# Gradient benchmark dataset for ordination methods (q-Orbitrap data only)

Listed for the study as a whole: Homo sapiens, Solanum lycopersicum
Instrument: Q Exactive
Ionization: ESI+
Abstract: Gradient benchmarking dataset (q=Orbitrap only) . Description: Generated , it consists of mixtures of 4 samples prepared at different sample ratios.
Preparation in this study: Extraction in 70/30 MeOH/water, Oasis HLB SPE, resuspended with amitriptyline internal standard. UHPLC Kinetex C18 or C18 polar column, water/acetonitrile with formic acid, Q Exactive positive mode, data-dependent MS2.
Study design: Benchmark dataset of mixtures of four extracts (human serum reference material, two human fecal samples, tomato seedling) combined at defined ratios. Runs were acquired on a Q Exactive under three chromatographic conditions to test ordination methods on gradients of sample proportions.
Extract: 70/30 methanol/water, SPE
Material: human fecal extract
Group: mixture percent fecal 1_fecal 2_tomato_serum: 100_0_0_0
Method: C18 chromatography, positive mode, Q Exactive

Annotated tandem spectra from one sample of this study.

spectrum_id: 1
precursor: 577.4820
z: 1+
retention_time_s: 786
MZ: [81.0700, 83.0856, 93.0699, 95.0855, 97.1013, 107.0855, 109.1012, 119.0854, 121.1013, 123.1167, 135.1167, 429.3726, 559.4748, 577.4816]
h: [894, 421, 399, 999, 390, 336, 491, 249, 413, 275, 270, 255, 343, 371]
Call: Ion formula probably C36H65O5+. Confidence 0.90.
Peaks:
- 81.0700 C6H9+
- 83.0856 C6H11+
- 93.0699 C7H9+
- 95.0855 C7H11+
- 97.1013 C7H13+
- 107.0855 C8H11+
- 109.1012 C8H13+
- 119.0854 C9H11+
- 429.3726 C29H49O2+
- 577.4816 precursor

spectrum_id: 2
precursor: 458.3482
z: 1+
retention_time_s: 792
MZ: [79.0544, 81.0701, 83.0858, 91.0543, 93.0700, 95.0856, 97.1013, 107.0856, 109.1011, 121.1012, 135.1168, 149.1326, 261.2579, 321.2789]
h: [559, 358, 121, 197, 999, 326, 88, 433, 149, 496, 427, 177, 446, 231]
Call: Ion C25H48NO6+, likely [M+NH4]+ of C25H44O6; structure open. Confidence 0.99.
Peaks:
- 79.0544 C6H7+
- 81.0701 C6H9+
- 83.0858 C6H11+
- 91.0543 C7H7+
- 93.0700 C7H9+
- 95.0856 C7H11+
- 97.1013 C7H13+
- 107.0856 C8H11+
- 109.1011 C8H13+
- 149.1326 C11H17+
- 261.2579 C19H33+
- 321.2789 C21H37O2+

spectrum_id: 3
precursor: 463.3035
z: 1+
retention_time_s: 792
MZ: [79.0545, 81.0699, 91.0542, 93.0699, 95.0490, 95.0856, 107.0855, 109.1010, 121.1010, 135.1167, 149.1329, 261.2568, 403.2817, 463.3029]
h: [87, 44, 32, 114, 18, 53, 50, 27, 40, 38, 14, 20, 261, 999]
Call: Ion C25H44NaO6+, likely [M+Na]+ of C25H44O6; structure open. Confidence 0.91.
Peaks:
- 79.0545 C6H7+
- 81.0699 C6H9+
- 91.0542 C7H7+
- 93.0699 C7H9+
- 95.0490 C6H7O+
- 95.0856 C7H11+
- 107.0855 C8H11+
- 109.1010 C8H13+
- 149.1329 C11H17+
- 261.2568 C19H33+
- 403.2817 C23H40NaO4+
- 463.3029 precursor

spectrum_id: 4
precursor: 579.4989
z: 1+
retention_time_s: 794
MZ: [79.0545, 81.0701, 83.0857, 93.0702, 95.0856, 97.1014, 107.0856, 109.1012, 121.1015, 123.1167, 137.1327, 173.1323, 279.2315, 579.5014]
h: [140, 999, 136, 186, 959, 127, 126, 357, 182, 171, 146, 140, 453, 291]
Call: Ion formula probably C36H67O5+. Confidence 0.53.
Peaks:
- 79.0545 C6H7+
- 81.0701 C6H9+
- 83.0857 C6H11+
- 93.0702 C7H9+
- 95.0856 C7H11+
- 97.1014 C7H13+
- 107.0856 C8H11+
- 109.1012 C8H13+
- 137.1327 C10H17+
- 173.1323 C13H17+
- 279.2315 C18H31O2+
- 579.5014 precursor

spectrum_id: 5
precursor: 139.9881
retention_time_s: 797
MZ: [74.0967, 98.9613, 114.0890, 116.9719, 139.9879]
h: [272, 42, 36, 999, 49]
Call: Unassigned.
